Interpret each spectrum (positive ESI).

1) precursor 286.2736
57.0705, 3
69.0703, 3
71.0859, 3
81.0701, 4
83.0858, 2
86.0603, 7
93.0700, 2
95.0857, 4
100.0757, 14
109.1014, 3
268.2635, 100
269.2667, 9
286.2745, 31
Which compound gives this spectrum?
Ion C17H36NO2+, likely [M+H]+ of C17H35NO2; structure open. Retention time: 229 s.
Peaks: 86.0603 C4H8NO+ | 95.0857 C7H11+ (C10H25NO2 lost) | 100.0757 C5H10NO+ (C12H26O lost) | 268.2635 C17H34NO+ (H2O lost) | 286.2745 precursor

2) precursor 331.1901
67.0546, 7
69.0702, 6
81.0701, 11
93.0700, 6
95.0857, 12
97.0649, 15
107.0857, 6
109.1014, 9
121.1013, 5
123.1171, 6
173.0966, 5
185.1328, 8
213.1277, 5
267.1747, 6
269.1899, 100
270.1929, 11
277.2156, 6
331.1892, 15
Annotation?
Composition C20H27O4+; not identified further. Retention time: 229 s.
Peaks: 67.0546 C5H7+ | 69.0702 C5H9+ | 81.0701 C6H9+ | 93.0700 C7H9+ | 95.0857 C7H11+ | 97.0649 C6H9O+ | 107.0857 C8H11+ | 109.1014 C8H13+ | 121.1013 C9H13+ | 123.1171 C9H15+ | 173.0966 C12H13O+ (C8H14O3 lost) | 185.1328 C14H17+ (C6H10O4 lost) | 213.1277 C15H17O+ (C5H10O3 lost) | 267.1747 C19H23O+ (CH2O2 + H2O lost) | 269.1899 C19H25O+ (CH2O3 lost) | 331.1892 precursor

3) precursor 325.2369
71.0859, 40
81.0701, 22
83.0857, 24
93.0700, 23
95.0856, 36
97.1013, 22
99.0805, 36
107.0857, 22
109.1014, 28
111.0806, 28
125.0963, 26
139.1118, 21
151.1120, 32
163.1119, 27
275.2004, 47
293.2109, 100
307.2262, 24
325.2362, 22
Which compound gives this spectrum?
Composition C19H33O4+; not identified further. Retention time: 230 s.
Peaks: 71.0859 C5H11+ | 81.0701 C6H9+ | 83.0857 C6H11+ | 93.0700 C7H9+ | 95.0856 C7H11+ | 97.1013 C7H13+ | 99.0805 C6H11O+ | 107.0857 C8H11+ | 109.1014 C8H13+ | 111.0806 C7H11O+ | 125.0963 C8H13O+ | 139.1118 C9H15O+ (C10H18O3 lost) | 151.1120 C10H15O+ (C9H18O3 lost) | 163.1119 C11H15O+ (C8H18O3 lost) | 275.2004 C18H27O2+ (CH6O2 lost) | 293.2109 C18H29O3+ (CH4O lost) | 307.2262 C19H31O3+ (H2O lost) | 325.2362 precursor

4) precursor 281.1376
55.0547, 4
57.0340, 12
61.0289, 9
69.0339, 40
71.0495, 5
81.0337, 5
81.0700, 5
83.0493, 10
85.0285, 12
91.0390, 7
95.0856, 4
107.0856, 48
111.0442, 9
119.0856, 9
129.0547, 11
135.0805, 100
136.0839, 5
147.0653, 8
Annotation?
Composition C15H21O5+; not identified further. Retention time: 232 s.
Structure candidates for C15H22O6 [M+H-H2O]+, most likely first: Cc1ccc(C2OC(CO)C(O)C(C(O)CO)O2)cc1C 0.27 | Cc1ccc(C2OCC(O)C(C(O)C(O)CO)O2)cc1C 0.09 | Cc1ccc(C2OCC(O)C(C(O)C(O)CO)O2)c(C)c1 0.07 | not listed 0.57
Peaks: 57.0340 C3H5O+ | 61.0289 C2H5O2+ | 69.0339 C4H5O+ | 71.0495 C4H7O+ | 81.0337 C5H5O+ | 81.0700 C6H9+ | 83.0493 C5H7O+ (C10H14O4 lost) | 85.0285 C4H5O2+ (C11H16O3 lost) | 91.0390 C3H7O3+ (C12H14O2 lost) | 95.0856 C7H11+ (C8H10O5 lost) | 107.0856 C8H11+ (C7H10O5 lost) | 111.0442 C6H7O2+ (C9H14O3 lost) | 119.0856 C9H11+ (C6H10O5 lost) | 129.0547 C6H9O3+ (C9H12O2 lost) | 135.0805 C9H11O+ (C6H10O4 lost) | 147.0653 C6H11O4+ (C9H10O lost)

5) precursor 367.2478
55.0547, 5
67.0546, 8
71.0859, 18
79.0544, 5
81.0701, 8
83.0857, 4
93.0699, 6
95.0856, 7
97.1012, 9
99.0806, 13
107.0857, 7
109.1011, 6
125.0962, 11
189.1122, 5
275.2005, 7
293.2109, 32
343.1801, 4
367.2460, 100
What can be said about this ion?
Composition C21H35O5+; not identified further. Retention time: 232 s.
Peaks: 55.0547 C4H7+ | 67.0546 C5H7+ | 71.0859 C5H11+ | 79.0544 C6H7+ | 81.0701 C6H9+ | 83.0857 C6H11+ | 93.0699 C7H9+ | 95.0856 C7H11+ | 97.1012 C7H13+ | 99.0806 C6H11O+ | 107.0857 C8H11+ | 109.1011 C8H13+ | 125.0962 C8H13O+ | 189.1122 C9H17O4+ (C12H18O lost) | 275.2005 C18H27O2+ (C3H8O3 lost) | 293.2109 C18H29O3+ (C3H6O2 lost) | 367.2460 precursor

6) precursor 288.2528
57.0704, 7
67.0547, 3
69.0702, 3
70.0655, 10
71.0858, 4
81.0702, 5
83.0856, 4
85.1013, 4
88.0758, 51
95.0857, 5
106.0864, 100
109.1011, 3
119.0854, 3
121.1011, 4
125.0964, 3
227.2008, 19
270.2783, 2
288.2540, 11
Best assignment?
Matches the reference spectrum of Lauryl diethanolamide. Formula C16H33NO3, ion [M+H]+, structure CCCCCCCCCCCC(=O)N(CCO)CCO. The spectrum does not place double bonds or branches. Retention time: 233 s.
Peaks: 57.0704 C4H9+ | 67.0547 C5H7+ | 70.0655 C4H8N+ | 71.0858 C5H11+ | 81.0702 C6H9+ | 83.0856 C6H11+ | 85.1013 C6H13+ | 88.0758 C4H10NO+ | 95.0857 C7H11+ (C9H23NO3 lost) | 106.0864 C4H12NO2+ (C12H22O lost) | 109.1011 C8H13+ (C8H21NO3 lost) | 227.2008 C14H27O2+ (C2H7NO lost) | 288.2540 precursor

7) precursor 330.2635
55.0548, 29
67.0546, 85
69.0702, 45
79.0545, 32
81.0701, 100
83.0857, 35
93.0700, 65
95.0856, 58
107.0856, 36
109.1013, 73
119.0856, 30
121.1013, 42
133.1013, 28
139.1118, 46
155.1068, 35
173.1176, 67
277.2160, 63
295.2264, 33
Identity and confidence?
Ion C18H36NO4+, likely [M+NH4]+ of C18H32O4; structure open. Retention time: 233 s.
Peaks: 55.0548 C4H7+ | 67.0546 C5H7+ | 69.0702 C5H9+ | 79.0545 C6H7+ | 81.0701 C6H9+ | 83.0857 C6H11+ | 93.0700 C7H9+ | 95.0856 C7H11+ | 107.0856 C8H11+ | 109.1013 C8H13+ | 119.0856 C9H11+ | 121.1013 C9H13+ | 133.1013 C10H13+ (C8H23NO4 lost) | 139.1118 C9H15O+ (C9H21NO3 lost) | 155.1068 C9H15O2+ (C9H21NO2 lost) | 173.1176 C9H17O3+ (C9H19NO lost) | 277.2160 C18H29O2+ (2 H2O + NH3 lost) | 295.2264 C18H31O3+ (H2O + NH3 lost)

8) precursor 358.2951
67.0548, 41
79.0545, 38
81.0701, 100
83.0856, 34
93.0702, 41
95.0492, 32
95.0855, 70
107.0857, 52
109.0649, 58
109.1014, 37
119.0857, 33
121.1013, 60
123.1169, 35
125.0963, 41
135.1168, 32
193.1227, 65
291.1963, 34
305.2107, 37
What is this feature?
Ion C20H40NO4+, likely [M+NH4]+ of C20H36O4; structure open. Retention time: 234 s.
Peaks: 67.0548 C5H7+ | 79.0545 C6H7+ | 81.0701 C6H9+ | 83.0856 C6H11+ | 93.0702 C7H9+ | 95.0492 C6H7O+ | 95.0855 C7H11+ | 107.0857 C8H11+ | 109.0649 C7H9O+ | 109.1014 C8H13+ | 119.0857 C9H11+ | 121.1013 C9H13+ | 123.1169 C9H15+ | 125.0963 C8H13O+ | 135.1168 C10H15+ | 193.1227 C12H17O2+ (C8H23NO2 lost)

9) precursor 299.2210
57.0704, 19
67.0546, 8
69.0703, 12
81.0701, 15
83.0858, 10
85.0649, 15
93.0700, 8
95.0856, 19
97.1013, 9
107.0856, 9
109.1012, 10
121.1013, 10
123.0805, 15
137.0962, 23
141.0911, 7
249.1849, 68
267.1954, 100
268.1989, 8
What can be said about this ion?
Ion C17H31O4+, likely [M+H]+ of C17H30O4; structure open. Retention time: 238 s.
Peaks: 57.0704 C4H9+ | 67.0546 C5H7+ | 69.0703 C5H9+ | 81.0701 C6H9+ | 83.0858 C6H11+ | 85.0649 C5H9O+ | 93.0700 C7H9+ | 95.0856 C7H11+ | 97.1013 C7H13+ | 107.0856 C8H11+ (C9H20O4 lost) | 109.1012 C8H13+ (C9H18O4 lost) | 121.1013 C9H13+ (C8H18O4 lost) | 123.0805 C8H11O+ (C9H20O3 lost) | 137.0962 C9H13O+ (C8H18O3 lost) | 141.0911 C8H13O2+ (C9H18O2 lost) | 249.1849 C16H25O2+ (CH6O2 lost) | 267.1954 C16H27O3+ (CH4O lost)

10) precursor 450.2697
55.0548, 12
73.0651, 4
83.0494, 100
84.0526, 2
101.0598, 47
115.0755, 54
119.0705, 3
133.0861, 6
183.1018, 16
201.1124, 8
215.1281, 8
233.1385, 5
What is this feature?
Ion C21H40NO9+, likely [M+NH4]+ of C21H36O9; structure open. Retention time: 240 s.
Peaks: 55.0548 C4H7+ | 83.0494 C5H7O+ | 101.0598 C5H9O2+ | 115.0755 C6H11O2+ | 133.0861 C6H13O3+ | 183.1018 C10H15O3+ | 201.1124 C10H17O4+ | 215.1281 C11H19O4+ | 233.1385 C11H21O5+

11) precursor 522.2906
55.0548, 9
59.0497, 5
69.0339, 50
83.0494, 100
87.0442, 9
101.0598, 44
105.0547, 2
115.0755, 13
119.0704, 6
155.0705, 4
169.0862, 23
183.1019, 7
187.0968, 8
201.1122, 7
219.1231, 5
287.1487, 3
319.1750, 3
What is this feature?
Ion C24H44NO11+, likely [M+NH4]+ of C24H40O11; structure open. Retention time: 241 s.
Peaks: 55.0548 C4H7+ | 59.0497 C3H7O+ | 69.0339 C4H5O+ | 83.0494 C5H7O+ | 87.0442 C4H7O2+ | 101.0598 C5H9O2+ | 115.0755 C6H11O2+ | 119.0704 C5H11O3+ | 155.0705 C8H11O3+ | 169.0862 C9H13O3+ | 183.1019 C10H15O3+ | 187.0968 C9H15O4+ | 201.1122 C10H17O4+ | 219.1231 C10H19O5+

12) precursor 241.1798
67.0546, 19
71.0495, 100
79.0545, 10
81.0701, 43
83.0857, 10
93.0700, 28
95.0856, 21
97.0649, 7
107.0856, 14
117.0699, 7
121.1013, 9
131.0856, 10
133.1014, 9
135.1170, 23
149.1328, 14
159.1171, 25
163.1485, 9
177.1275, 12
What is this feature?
Ion C14H25O3+, likely [M+H]+ of C14H24O3; structure open. Retention time: 242 s.
Structure candidates for C14H24O3 [M+H]+, most likely first: methyl 12-methoxydodeca-9,11-dienoate, COC=CC=CCCCCCCCC(=O)OC 0.17 | not listed 0.83
Peaks: 67.0546 C5H7+ (C9H18O3 lost) | 71.0495 C4H7O+ (C10H18O2 lost) | 79.0545 C6H7+ (C8H18O3 lost) | 81.0701 C6H9+ (C8H16O3 lost) | 83.0857 C6H11+ (C8H14O3 lost) | 93.0700 C7H9+ (C7H16O3 lost) | 95.0856 C7H11+ (C7H14O3 lost) | 97.0649 C6H9O+ (C8H16O2 lost) | 107.0856 C8H11+ (C6H14O3 lost) | 117.0699 C9H9+ (C5H16O3 lost) | 121.1013 C9H13+ (C5H12O3 lost) | 131.0856 C10H11+ (C4H14O3 lost) | 135.1170 C10H15+ (C4H10O3 lost) | 149.1328 C11H17+ (C3H8O3 lost) | 159.1171 C12H15+ (C2H10O3 lost) | 163.1485 C12H19+ (C2H6O3 lost) | 177.1275 C12H17O+ (C2H8O2 lost)

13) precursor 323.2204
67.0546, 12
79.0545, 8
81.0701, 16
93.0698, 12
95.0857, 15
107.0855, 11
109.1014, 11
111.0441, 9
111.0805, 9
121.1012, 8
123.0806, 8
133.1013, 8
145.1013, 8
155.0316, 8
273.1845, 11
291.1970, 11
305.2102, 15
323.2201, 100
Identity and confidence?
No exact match. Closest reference: FA 18:3;O2 ([M+H-H2O]+ 293.2111), shifted by +30.0106 (+CH2O). (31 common, 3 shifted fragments) That gives C19H31O4+. The link is tentative. Retention time: 242 s.
Peaks: 67.0546 C5H7+ | 79.0545 C6H7+ | 81.0701 C6H9+ | 93.0698 C7H9+ | 95.0857 C7H11+ | 107.0855 C8H11+ | 109.1014 C8H13+ | 111.0441 C6H7O2+ | 111.0805 C7H11O+ | 121.1012 C9H13+ | 123.0806 C8H11O+ | 133.1013 C10H13+ (C9H18O4 lost) | 145.1013 C11H13+ (C8H18O4 lost) | 305.2102 C19H29O3+ (H2O lost) | 323.2201 precursor

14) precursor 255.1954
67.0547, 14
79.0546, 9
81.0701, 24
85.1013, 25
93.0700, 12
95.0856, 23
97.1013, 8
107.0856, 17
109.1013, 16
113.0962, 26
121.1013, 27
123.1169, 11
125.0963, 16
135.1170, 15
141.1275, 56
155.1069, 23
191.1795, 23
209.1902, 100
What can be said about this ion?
Ion C15H27O3+, likely [M+H]+ of C15H26O3; structure open. Retention time: 242 s.
Peaks: 67.0547 C5H7+ (C10H20O3 lost) | 79.0546 C6H7+ (C9H20O3 lost) | 81.0701 C6H9+ (C9H18O3 lost) | 85.1013 C6H13+ (C9H14O3 lost) | 93.0700 C7H9+ (C8H18O3 lost) | 95.0856 C7H11+ (C8H16O3 lost) | 97.1013 C7H13+ (C8H14O3 lost) | 107.0856 C8H11+ (C7H16O3 lost) | 109.1013 C8H13+ (C7H14O3 lost) | 113.0962 C7H13O+ (C8H14O2 lost) | 121.1013 C9H13+ (C6H14O3 lost) | 123.1169 C9H15+ (C6H12O3 lost) | 125.0963 C8H13O+ (C7H14O2 lost) | 135.1170 C10H15+ (C5H12O3 lost) | 141.1275 C9H17O+ (C6H10O2 lost) | 155.1069 C9H15O2+ (C6H12O lost) | 191.1795 C14H23+ (CH2O2 + H2O lost) | 209.1902 C14H25O+ (CH2O2 lost)

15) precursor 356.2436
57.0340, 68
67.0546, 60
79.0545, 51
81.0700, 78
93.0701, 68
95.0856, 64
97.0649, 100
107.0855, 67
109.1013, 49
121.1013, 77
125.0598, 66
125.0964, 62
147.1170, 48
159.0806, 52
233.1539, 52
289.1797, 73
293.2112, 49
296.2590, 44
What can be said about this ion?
Composition C19H34NO5+; not identified further. Retention time: 243 s.
Peaks: 57.0340 C3H5O+ | 67.0546 C5H7+ | 79.0545 C6H7+ | 81.0700 C6H9+ | 93.0701 C7H9+ | 95.0856 C7H11+ | 97.0649 C6H9O+ | 107.0855 C8H11+ | 109.1013 C8H13+ | 121.1013 C9H13+ | 125.0598 C7H9O2+ | 125.0964 C8H13O+ | 147.1170 C11H15+ | 159.0806 C11H11O+ (C8H23NO4 lost) | 289.1797 C18H25O3+ (CH9NO2 lost) | 293.2112 C18H29O3+ (CH5NO2 lost)

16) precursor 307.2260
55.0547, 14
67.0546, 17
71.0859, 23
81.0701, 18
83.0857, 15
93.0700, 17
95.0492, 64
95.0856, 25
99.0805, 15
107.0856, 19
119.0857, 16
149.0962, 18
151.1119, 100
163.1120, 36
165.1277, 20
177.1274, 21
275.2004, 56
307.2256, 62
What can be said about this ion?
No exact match. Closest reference: FA 18:3;O2 ([M+H-H2O]+ 293.2111), shifted by +14.0157 (+CH2). 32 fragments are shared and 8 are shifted. That gives C19H31O3+. Probably one more CH2 (methylated form or homolog); the site is not known. The link is tentative. Retention time: 243 s.
Peaks: 55.0547 C4H7+ | 67.0546 C5H7+ | 71.0859 C5H11+ | 81.0701 C6H9+ | 83.0857 C6H11+ | 93.0700 C7H9+ | 95.0492 C6H7O+ | 95.0856 C7H11+ | 99.0805 C6H11O+ | 107.0856 C8H11+ | 119.0857 C9H11+ (C10H20O3 lost) | 149.0962 C10H13O+ (C9H18O2 lost) | 151.1119 C10H15O+ (C9H16O2 lost) | 163.1120 C11H15O+ (C8H16O2 lost) | 165.1277 C11H17O+ (C8H14O2 lost) | 177.1274 C12H17O+ (C7H14O2 lost) | 275.2004 C18H27O2+ (CH4O lost) | 307.2256 precursor

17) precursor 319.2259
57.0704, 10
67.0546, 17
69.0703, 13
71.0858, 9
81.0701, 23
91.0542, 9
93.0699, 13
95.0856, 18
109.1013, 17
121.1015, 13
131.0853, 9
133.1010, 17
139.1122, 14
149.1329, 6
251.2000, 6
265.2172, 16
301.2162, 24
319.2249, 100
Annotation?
Composition C20H31O3+; not identified further. Retention time: 245 s.
Peaks: 57.0704 C4H9+ | 67.0546 C5H7+ | 69.0703 C5H9+ | 71.0858 C5H11+ | 81.0701 C6H9+ | 91.0542 C7H7+ | 93.0699 C7H9+ | 95.0856 C7H11+ | 109.1013 C8H13+ | 121.1015 C9H13+ (C11H18O3 lost) | 131.0853 C10H11+ (C10H20O3 lost) | 133.1010 C10H13+ (C10H18O3 lost) | 139.1122 C9H15O+ (C11H16O2 lost) | 149.1329 C11H17+ (C9H14O3 lost) | 251.2000 C16H27O2+ (C4H4O lost) | 265.2172 C17H29O2+ (C3H2O lost) | 301.2162 C20H29O2+ (H2O lost) | 319.2249 precursor

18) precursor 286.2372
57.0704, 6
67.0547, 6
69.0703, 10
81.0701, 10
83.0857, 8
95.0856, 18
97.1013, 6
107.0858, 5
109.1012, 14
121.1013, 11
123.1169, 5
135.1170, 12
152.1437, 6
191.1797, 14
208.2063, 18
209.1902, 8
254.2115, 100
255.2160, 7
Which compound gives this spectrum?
Ion C16H32NO3+, likely [M+H]+ of C16H31NO3; structure open. Retention time: 245 s.
Peaks: 57.0704 C4H9+ | 67.0547 C5H7+ | 69.0703 C5H9+ | 81.0701 C6H9+ | 83.0857 C6H11+ | 95.0856 C7H11+ (C9H21NO3 lost) | 97.1013 C7H13+ (C9H19NO3 lost) | 107.0858 C8H11+ (C8H21NO3 lost) | 109.1012 C8H13+ (C8H19NO3 lost) | 121.1013 C9H13+ (C7H19NO3 lost) | 123.1169 C9H15+ (C7H17NO3 lost) | 135.1170 C10H15+ (C6H17NO3 lost) | 152.1437 C10H18N+ (C6H14O3 lost) | 191.1797 C14H23+ (C2H9NO3 lost) | 208.2063 C14H26N+ (C2H6O3 lost) | 209.1902 C14H25O+ (C2H7NO2 lost) | 254.2115 C15H28NO2+ (CH4O lost)

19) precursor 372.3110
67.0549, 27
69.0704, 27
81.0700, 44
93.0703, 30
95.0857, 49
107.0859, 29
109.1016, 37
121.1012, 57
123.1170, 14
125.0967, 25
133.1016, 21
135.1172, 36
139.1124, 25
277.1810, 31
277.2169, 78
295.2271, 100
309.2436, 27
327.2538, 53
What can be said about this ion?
Composition C21H42NO4+; not identified further. Retention time: 246 s.
Peaks: 67.0549 C5H7+ | 69.0704 C5H9+ | 81.0700 C6H9+ | 93.0703 C7H9+ | 95.0857 C7H11+ | 107.0859 C8H11+ | 109.1016 C8H13+ | 121.1012 C9H13+ | 123.1170 C9H15+ | 125.0967 C8H13O+ | 133.1016 C10H13+ | 135.1172 C10H15+ | 139.1124 C9H15O+ | 277.2169 C18H29O2+ (C3H13NO2 lost) | 295.2271 C18H31O3+ (C3H11NO lost) | 309.2436 C19H33O3+ (C2H9NO lost) | 327.2538 C19H35O4+ (C2H7N lost)

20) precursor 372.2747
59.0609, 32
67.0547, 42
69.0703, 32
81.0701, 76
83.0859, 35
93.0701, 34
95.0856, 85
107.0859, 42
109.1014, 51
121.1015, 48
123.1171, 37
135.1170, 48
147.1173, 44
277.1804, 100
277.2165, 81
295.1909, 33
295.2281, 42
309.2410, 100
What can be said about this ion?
Composition C20H38NO5+; not identified further. Retention time: 247 s.
Peaks: 67.0547 C5H7+ | 69.0703 C5H9+ | 81.0701 C6H9+ | 83.0859 C6H11+ | 93.0701 C7H9+ | 95.0856 C7H11+ | 107.0859 C8H11+ | 109.1014 C8H13+ | 121.1015 C9H13+ | 123.1171 C9H15+ | 135.1170 C10H15+ | 147.1173 C11H15+ | 277.1804 C17H25O3+ (C3H13NO2 lost) | 277.2165 C18H29O2+ (C2H9NO3 lost) | 295.1909 C17H27O4+ (C3H11NO lost) | 295.2281 C18H31O3+ (C2H7NO2 lost) | 309.2410 C19H33O3+ (CH5NO2 lost)

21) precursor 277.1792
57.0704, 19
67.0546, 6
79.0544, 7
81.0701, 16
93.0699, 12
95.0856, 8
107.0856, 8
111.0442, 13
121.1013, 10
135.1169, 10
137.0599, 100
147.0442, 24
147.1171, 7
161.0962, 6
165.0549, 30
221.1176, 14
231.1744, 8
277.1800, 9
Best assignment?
Composition C17H25O3+; not identified further. Co-elutes with scan 19, which gives this ion as a fragment: possibly formed in the source. Retention time: 247 s.
Peaks: 57.0704 C4H9+ | 67.0546 C5H7+ | 79.0544 C6H7+ (C11H18O3 lost) | 81.0701 C6H9+ (C11H16O3 lost) | 93.0699 C7H9+ (C10H16O3 lost) | 95.0856 C7H11+ (C10H14O3 lost) | 107.0856 C8H11+ (C9H14O3 lost) | 111.0442 C6H7O2+ (C11H18O lost) | 121.1013 C9H13+ (C8H12O3 lost) | 135.1169 C10H15+ (C7H10O3 lost) | 137.0599 C8H9O2+ (C9H16O lost) | 147.0442 C9H7O2+ (C8H18O lost) | 147.1171 C11H15+ (C6H10O3 lost) | 161.0962 C11H13O+ (C6H12O2 lost) | 165.0549 C9H9O3+ (C8H16 lost) | 221.1176 C13H17O3+ (C4H8 lost) | 231.1744 C16H23O+ (CH2O2 lost) | 277.1800 precursor

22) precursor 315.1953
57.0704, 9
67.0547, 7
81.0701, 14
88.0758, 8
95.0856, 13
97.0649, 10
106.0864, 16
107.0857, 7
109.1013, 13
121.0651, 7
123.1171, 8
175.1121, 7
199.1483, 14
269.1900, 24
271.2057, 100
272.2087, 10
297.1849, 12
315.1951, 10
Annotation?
Composition C20H27O3+; not identified further. Retention time: 248 s.
Peaks: 57.0704 C4H9+ | 67.0547 C5H7+ | 81.0701 C6H9+ | 95.0856 C7H11+ | 97.0649 C6H9O+ | 107.0857 C8H11+ | 109.1013 C8H13+ | 121.0651 C8H9O+ (C12H18O2 lost) | 123.1171 C9H15+ (C11H12O3 lost) | 175.1121 C12H15O+ (C8H12O2 lost) | 199.1483 C15H19+ (C5H8O3 lost) | 269.1900 C19H25O+ (CH2O2 lost) | 271.2057 C19H27O+ (CO2 lost) | 297.1849 C20H25O2+ (H2O lost) | 315.1951 precursor

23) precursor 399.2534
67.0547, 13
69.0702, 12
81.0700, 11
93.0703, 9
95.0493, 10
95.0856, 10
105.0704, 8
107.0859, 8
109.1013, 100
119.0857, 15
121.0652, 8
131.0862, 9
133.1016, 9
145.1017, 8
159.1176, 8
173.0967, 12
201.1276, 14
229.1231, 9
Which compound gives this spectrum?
Ion C25H35O4+, likely [M+H]+ of C25H34O4; structure open. Class: Prenol lipids. Retention time: 248 s.
Structure candidates for C25H34O4 [M+H]+, most likely first: Apo-12a(2)-fucoxanthinal, CC(C=O)=CC=CC=C(C)C=CC=C(C)C(=O)CC12OC1(C)CC(O)CC2(C)C 0.30 | CC(C=O)=CC=CC=C(C)C=CC=C(C)C(O)=CC(=O)C1(C)CC(O)CC1(C)C 0.17 | not listed 0.53
Peaks: 67.0547 C5H7+ | 69.0702 C5H9+ | 81.0700 C6H9+ | 93.0703 C7H9+ | 95.0493 C6H7O+ | 95.0856 C7H11+ | 105.0704 C8H9+ | 107.0859 C8H11+ | 109.1013 C8H13+ | 119.0857 C9H11+ | 121.0652 C8H9O+ | 131.0862 C10H11+ | 133.1016 C10H13+ | 145.1017 C11H13+ | 159.1176 C12H15+ | 173.0967 C12H13O+ | 201.1276 C14H17O+ (C11H18O3 lost) | 229.1231 C15H17O2+ (C10H18O2 lost)

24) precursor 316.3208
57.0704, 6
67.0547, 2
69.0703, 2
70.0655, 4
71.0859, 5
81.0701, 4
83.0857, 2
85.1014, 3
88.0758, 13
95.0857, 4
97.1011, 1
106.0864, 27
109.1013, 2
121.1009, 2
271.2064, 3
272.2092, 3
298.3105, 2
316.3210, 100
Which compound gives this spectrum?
Composition C19H42NO2+; not identified further. Retention time: 249 s.
Peaks: 57.0704 C4H9+ | 67.0547 C5H7+ | 69.0703 C5H9+ | 71.0859 C5H11+ | 81.0701 C6H9+ | 83.0857 C6H11+ | 85.1014 C6H13+ | 95.0857 C7H11+ | 97.1011 C7H13+ | 109.1013 C8H13+ | 121.1009 C9H13+ (C10H29NO2 lost) | 298.3105 C19H40NO+ (H2O lost) | 316.3210 precursor

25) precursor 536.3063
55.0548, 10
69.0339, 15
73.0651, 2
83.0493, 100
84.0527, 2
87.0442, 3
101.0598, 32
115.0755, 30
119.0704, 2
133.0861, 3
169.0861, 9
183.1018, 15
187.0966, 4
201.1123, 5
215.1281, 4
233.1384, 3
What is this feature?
Ion C25H46NO11+, likely [M+NH4]+ of C25H42O11; structure open. Class: Carboxylic acids and derivatives. Retention time: 250 s.
Peaks: 55.0548 C4H7+ | 69.0339 C4H5O+ | 83.0493 C5H7O+ | 101.0598 C5H9O2+ | 115.0755 C6H11O2+ | 169.0861 C9H13O3+ | 183.1018 C10H15O3+ | 187.0966 C9H15O4+ | 201.1123 C10H17O4+ | 215.1281 C11H19O4+

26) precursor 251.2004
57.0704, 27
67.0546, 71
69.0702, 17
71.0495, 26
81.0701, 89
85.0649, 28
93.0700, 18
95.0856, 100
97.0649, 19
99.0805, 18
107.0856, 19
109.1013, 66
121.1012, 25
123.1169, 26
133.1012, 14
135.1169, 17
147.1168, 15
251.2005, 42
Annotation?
Composition C16H27O2+; not identified further. Retention time: 250 s.
Peaks: 57.0704 C4H9+ (C12H18O2 lost) | 67.0546 C5H7+ (C11H20O2 lost) | 69.0702 C5H9+ (C11H18O2 lost) | 71.0495 C4H7O+ (C12H20O lost) | 81.0701 C6H9+ (C10H18O2 lost) | 85.0649 C5H9O+ (C11H18O lost) | 93.0700 C7H9+ (C9H18O2 lost) | 95.0856 C7H11+ (C9H16O2 lost) | 97.0649 C6H9O+ (C10H18O lost) | 99.0805 C6H11O+ (C10H16O lost) | 107.0856 C8H11+ (C8H16O2 lost) | 109.1013 C8H13+ (C8H14O2 lost) | 121.1012 C9H13+ (C7H14O2 lost) | 123.1169 C9H15+ (C7H12O2 lost) | 133.1012 C10H13+ (C6H14O2 lost) | 135.1169 C10H15+ (C6H12O2 lost) | 147.1168 C11H15+ (C5H12O2 lost) | 251.2005 precursor

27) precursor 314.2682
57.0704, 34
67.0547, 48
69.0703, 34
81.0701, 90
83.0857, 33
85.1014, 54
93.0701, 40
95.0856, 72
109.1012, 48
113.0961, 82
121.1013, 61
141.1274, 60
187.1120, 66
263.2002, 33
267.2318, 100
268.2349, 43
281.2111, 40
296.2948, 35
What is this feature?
Composition C18H36NO3+; not identified further. Retention time: 252 s.
Peaks: 57.0704 C4H9+ | 67.0547 C5H7+ | 69.0703 C5H9+ | 81.0701 C6H9+ | 83.0857 C6H11+ | 85.1014 C6H13+ | 93.0701 C7H9+ | 95.0856 C7H11+ | 109.1012 C8H13+ | 113.0961 C7H13O+ | 121.1013 C9H13+ (C9H23NO3 lost) | 141.1274 C9H17O+ (C9H19NO2 lost) | 267.2318 C17H31O2+ (CH5NO lost)

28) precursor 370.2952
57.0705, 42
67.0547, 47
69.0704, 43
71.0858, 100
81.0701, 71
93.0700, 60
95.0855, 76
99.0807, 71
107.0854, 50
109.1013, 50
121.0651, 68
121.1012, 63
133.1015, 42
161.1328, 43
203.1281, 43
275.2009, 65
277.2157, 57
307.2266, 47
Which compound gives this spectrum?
Composition C21H40NO4+; not identified further. Retention time: 252 s.
Peaks: 57.0705 C4H9+ | 67.0547 C5H7+ | 69.0704 C5H9+ | 71.0858 C5H11+ | 81.0701 C6H9+ | 93.0700 C7H9+ | 95.0855 C7H11+ | 99.0807 C6H11O+ | 107.0854 C8H11+ | 109.1013 C8H13+ | 121.0651 C8H9O+ | 121.1012 C9H13+ | 133.1015 C10H13+ | 161.1328 C12H17+ | 203.1281 C10H19O4+ (C11H21N lost) | 275.2009 C18H27O2+ (C3H13NO2 lost) | 277.2157 C18H29O2+ (C3H11NO2 lost) | 307.2266 C19H31O3+ (C2H9NO lost)

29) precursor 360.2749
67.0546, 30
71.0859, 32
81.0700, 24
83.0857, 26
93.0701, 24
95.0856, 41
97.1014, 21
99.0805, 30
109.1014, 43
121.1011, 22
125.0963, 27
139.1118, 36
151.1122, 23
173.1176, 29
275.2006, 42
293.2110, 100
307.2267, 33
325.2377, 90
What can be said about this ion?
Ion C19H38NO5+, likely [M+NH4]+ of C19H34O5; structure open. Retention time: 253 s.
Peaks: 67.0546 C5H7+ | 71.0859 C5H11+ | 81.0700 C6H9+ | 83.0857 C6H11+ | 93.0701 C7H9+ | 95.0856 C7H11+ | 97.1014 C7H13+ | 99.0805 C6H11O+ | 109.1014 C8H13+ | 121.1011 C9H13+ | 125.0963 C8H13O+ | 139.1118 C9H15O+ | 151.1122 C10H15O+ | 173.1176 C9H17O3+ (C10H21NO2 lost) | 275.2006 C18H27O2+ (CH11NO3 lost) | 293.2110 C18H29O3+ (CH9NO2 lost) | 307.2267 C19H31O3+ (2 H2O + NH3 lost) | 325.2377 C19H33O4+ (H2O + NH3 lost)

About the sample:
Source given for the study: environmental samples
Acquired on: Q Exactive
Preparation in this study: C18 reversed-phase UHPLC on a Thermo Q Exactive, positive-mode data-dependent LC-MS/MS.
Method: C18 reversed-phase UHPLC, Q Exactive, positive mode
Dataset: EMP 500 Metabolomics
